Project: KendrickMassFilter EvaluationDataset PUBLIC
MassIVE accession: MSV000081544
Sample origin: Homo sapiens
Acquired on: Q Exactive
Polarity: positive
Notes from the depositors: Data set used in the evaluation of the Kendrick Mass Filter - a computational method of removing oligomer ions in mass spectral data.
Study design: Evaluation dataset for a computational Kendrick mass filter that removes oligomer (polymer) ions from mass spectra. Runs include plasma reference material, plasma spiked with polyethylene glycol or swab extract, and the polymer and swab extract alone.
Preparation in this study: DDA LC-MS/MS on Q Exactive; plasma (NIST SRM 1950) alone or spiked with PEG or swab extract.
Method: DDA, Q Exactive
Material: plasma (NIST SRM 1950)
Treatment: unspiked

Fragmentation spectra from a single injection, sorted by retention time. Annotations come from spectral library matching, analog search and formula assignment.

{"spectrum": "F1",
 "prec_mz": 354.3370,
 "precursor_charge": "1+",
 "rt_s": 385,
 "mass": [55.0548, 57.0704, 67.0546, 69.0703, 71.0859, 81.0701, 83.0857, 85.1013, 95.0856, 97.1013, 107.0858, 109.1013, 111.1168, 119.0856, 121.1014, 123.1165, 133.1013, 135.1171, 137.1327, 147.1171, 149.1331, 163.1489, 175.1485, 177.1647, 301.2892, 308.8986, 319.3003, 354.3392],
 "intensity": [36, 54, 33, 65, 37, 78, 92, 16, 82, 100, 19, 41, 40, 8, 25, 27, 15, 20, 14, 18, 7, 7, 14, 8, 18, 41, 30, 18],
 "annotation": ["C4H7+", "C4H9+", "C5H7+", "C5H9+", "C5H11+", "C6H9+", "C6H11+", "C6H13+", "C7H11+", "C7H13+", "C8H11+", "C8H13+", "C8H15+", "", "C9H13+", "C9H15+", "", "C10H15+", "C10H17+", "", "C11H17+", "C12H19+", "", "C13H21+", "", "", "C22H39O+ (H2O + NH3 lost)", "precursor"]}
-> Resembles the [M+H]+ spectrum of FA 22:1 amide (m/z 338.3417); the precursor differs by +O. Formula C22H43NO2, [M+H]+. The scaffold is a hypothesis.

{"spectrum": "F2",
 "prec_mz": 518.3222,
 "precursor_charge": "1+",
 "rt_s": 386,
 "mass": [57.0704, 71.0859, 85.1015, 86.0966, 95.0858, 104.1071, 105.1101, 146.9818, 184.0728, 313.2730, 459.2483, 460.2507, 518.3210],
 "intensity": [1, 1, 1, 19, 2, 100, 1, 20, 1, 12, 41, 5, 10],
 "annotation": ["C4H9+", "C5H11+", "", "C5H12N+", "C7H11+", "C5H14NO+", "", "C2H5NaO4P+", "", "C19H37O3+", "C21H41NaO7P+ (C3H9N lost)", "", "precursor"]}
-> [M+Na]+ of LPC 16:0, C24H50NO7P; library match, given at the level the spectrum supports.

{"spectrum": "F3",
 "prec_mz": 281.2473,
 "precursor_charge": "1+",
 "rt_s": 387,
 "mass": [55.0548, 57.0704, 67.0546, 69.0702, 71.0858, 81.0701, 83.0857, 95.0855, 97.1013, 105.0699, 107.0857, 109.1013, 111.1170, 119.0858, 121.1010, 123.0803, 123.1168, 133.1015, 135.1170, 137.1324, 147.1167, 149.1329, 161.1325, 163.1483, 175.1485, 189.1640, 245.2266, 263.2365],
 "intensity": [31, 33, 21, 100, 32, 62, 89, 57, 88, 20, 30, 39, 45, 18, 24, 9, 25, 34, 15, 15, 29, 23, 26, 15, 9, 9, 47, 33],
 "annotation": ["C4H7+", "C4H9+", "C5H7+", "C5H9+", "C5H11+", "C6H9+", "C6H11+", "C7H11+", "C7H13+", "C8H9+", "C8H11+", "C8H13+", "C8H15+", "C9H11+", "C9H13+", "C8H11O+", "C9H15+", "C10H13+", "C10H15+", "C10H17+", "C11H15+", "C11H17+", "", "C12H19+", "", "", "C18H29+ (2 H2O lost)", "C18H31O+ (H2O lost)"]}
-> Ion formula C18H33O2+; adduct and structure open.

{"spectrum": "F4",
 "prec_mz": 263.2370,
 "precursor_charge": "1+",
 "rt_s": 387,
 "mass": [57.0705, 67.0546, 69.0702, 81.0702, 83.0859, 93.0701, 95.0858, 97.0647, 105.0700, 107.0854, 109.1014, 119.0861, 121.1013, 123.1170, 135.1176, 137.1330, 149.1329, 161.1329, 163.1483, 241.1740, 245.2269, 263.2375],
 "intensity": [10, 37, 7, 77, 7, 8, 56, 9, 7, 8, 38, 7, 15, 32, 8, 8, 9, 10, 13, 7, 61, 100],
 "annotation": ["C4H9+", "C5H7+", "C5H9+", "C6H9+", "C6H11+", "C7H9+", "C7H11+", "C6H9O+", "C8H9+", "C8H11+", "C8H13+", "C9H11+", "C9H13+", "C9H15+", "C10H15+", "C10H17+", "C11H17+", "C12H17+", "C12H19+", "", "C18H29+ (H2O lost)", "precursor"]}
-> Ion formula C18H31O+; adduct and structure open. Co-elutes with F3, which gives this ion as a fragment: possibly formed in the source.

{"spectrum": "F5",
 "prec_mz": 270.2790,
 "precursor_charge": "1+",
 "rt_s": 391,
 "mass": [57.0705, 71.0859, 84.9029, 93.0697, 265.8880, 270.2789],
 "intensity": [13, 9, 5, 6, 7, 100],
 "annotation": ["C4H9+", "C5H11+", "", "C7H9+", "", "precursor"]}
-> Ion formula C17H36NO+; adduct and structure open.

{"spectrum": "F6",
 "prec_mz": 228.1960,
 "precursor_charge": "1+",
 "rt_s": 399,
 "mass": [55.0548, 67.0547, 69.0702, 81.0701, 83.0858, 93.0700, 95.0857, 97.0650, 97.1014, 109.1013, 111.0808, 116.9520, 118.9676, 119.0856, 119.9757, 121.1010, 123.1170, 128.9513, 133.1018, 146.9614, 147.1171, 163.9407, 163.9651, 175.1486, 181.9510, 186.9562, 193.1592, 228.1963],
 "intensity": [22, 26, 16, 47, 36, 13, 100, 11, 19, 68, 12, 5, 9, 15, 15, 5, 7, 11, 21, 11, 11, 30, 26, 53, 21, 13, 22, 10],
 "annotation": ["C4H7+", "C5H7+", "C5H9+", "C6H9+", "C6H11+", "C7H9+", "C7H11+", "C6H9O+", "C7H13+", "C8H13+", "C7H11O+", "", "", "C9H11+", "", "C9H13+", "C9H15+", "", "C10H13+ (C3H13NO2 lost)", "", "C11H15+ (C2H11NO2 lost)", "", "", "C13H19+ (2 H2O + NH3 lost)", "", "", "C13H21O+ (H2O + NH3 lost)", "precursor"]}
-> Ion formula C13H26NO2+; adduct and structure open.

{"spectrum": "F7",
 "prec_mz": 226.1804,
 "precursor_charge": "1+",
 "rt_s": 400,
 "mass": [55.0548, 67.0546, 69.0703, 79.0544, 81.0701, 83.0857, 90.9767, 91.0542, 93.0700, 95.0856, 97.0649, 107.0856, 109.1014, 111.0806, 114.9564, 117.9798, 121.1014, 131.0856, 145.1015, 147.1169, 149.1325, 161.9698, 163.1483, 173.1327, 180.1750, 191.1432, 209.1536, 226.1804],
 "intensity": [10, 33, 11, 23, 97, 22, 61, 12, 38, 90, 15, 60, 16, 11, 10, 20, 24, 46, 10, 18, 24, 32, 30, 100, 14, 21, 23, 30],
 "annotation": ["C4H7+", "C5H7+", "C5H9+", "C6H7+", "C6H9+", "C6H11+", "", "C7H7+", "C7H9+", "C7H11+", "C6H9O+", "C8H11+", "C8H13+", "C7H11O+", "", "", "C9H13+", "C10H11+ (C3H13NO2 lost)", "C11H13+ (C2H11NO2 lost)", "C11H15+ (C2H9NO2 lost)", "C11H17+ (C2H7NO2 lost)", "", "C12H19+ (CH5NO2 lost)", "C13H17+ (2 H2O + NH3 lost)", "C12H22N+ (CH2O2 lost)", "C13H19O+ (H2O + NH3 lost)", "C13H21O2+ (NH3 lost)", "precursor"]}
-> Best ion formula, uncertain: C13H24NO2+. Another ion of the same compound would help confirm this.

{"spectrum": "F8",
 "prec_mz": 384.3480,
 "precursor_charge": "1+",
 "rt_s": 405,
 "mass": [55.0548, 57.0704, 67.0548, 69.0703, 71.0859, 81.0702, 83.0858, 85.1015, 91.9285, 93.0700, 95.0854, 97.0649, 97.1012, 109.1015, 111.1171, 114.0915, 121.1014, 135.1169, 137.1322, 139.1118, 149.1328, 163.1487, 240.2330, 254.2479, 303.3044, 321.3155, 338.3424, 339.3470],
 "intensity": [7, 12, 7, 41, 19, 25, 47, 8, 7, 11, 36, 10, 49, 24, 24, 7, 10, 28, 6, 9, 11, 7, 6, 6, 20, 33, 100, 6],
 "annotation": ["C4H7+", "C4H9+", "C5H7+", "C5H9+", "C5H11+", "C6H9+", "C6H11+", "C6H13+", "", "C7H9+", "C7H11+", "C6H9O+", "C7H13+", "C8H13+", "C8H15+", "C6H12NO+", "C9H13+", "C10H15+", "C10H17+", "C9H15O+", "C11H17+", "C12H19+", "C15H30NO+", "C16H32NO+", "C22H39+ (CH7NO3 lost)", "C22H41O+ (CH5NO2 lost)", "C22H44NO+ (CH2O2 lost)", ""]}
-> Ion C23H46NO3+, likely [M+H]+ of C23H45NO3; structure open.

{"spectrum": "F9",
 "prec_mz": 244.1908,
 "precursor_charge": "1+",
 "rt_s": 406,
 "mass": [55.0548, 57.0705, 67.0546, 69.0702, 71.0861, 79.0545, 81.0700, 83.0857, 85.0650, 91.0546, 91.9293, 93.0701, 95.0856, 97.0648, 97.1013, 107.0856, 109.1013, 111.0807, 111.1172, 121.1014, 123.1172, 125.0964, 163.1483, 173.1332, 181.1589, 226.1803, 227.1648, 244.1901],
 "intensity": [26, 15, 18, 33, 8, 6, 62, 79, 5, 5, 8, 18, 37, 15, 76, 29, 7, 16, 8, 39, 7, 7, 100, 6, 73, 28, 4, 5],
 "annotation": ["C4H7+", "C4H9+", "C5H7+", "C5H9+", "C5H11+", "C6H7+", "C6H9+", "C6H11+", "C5H9O+", "C7H7+", "", "C7H9+", "C7H11+", "C6H9O+", "C7H13+", "C8H11+", "C8H13+", "C7H11O+", "", "C9H13+", "C9H15+", "C8H13O+", "C12H19+ (CH7NO3 lost)", "C13H17+ (H9NO3 lost)", "C12H21O+ (CH5NO2 lost)", "C13H24NO2+ (H2O lost)", "C13H23O3+ (NH3 lost)", "precursor"]}
-> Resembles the [M+H]+ spectrum of Brassylic acid (O=C(O)CCCCCCCCCCCC(=O)O, m/z 245.1747); the precursor differs by +HN -O. That gives C13H25NO3 ([M+H]+). Most simply O replaced by NH (such as acid to amide), position undetermined. The link is tentative.

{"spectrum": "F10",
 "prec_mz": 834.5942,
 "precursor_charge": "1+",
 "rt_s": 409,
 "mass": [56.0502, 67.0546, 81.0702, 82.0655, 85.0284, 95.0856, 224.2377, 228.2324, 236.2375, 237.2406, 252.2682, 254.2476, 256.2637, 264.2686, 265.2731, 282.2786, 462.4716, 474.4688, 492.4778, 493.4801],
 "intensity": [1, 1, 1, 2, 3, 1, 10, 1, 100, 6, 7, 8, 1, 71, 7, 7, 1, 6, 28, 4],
 "annotation": ["", "", "", "", "", "", "C15H30N+", "", "C16H30N+", "", "C17H34N+", "C16H32NO+", "", "C18H34N+", "", "C18H36NO+", "", "C32H60NO+", "C32H62NO2+", ""]}
-> Ion C44H84NO13+, likely [M+H]+ of C44H83NO13; structure open.

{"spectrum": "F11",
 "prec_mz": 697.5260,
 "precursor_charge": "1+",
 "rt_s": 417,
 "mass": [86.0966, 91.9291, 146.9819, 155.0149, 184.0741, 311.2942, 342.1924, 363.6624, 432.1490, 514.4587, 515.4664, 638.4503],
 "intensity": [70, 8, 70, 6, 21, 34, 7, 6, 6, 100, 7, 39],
 "annotation": ["C5H12N+", "", "C2H5NaO4P+", "", "", "C20H39O2+", "", "", "", "C32H61NNaO2+", "", "C34H66NNaO6P+ (C3H9N lost)"]}
-> Lipid SM 32:1;O2 (C37H75N2O6P, [M+Na]+); chains and positions are not fixed.

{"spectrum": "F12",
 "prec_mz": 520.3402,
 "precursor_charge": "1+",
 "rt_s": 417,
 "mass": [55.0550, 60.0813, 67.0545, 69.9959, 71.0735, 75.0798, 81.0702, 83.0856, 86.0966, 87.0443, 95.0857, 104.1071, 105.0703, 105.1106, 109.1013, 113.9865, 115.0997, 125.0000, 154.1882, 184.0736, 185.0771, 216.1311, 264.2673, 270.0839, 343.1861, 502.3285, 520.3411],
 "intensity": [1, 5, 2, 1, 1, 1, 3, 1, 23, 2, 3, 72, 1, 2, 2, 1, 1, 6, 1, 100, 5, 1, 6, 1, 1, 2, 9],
 "annotation": ["", "C3H10N+", "", "", "", "", "", "", "C5H12N+", "", "", "C5H14NO+", "", "", "", "", "", "C2H6O4P+", "", "C5H15NO4P+", "", "", "", "", "", "", "precursor"]}
-> Level 3: LPC 18:2 | C26H50NO7P | [M+H]+.
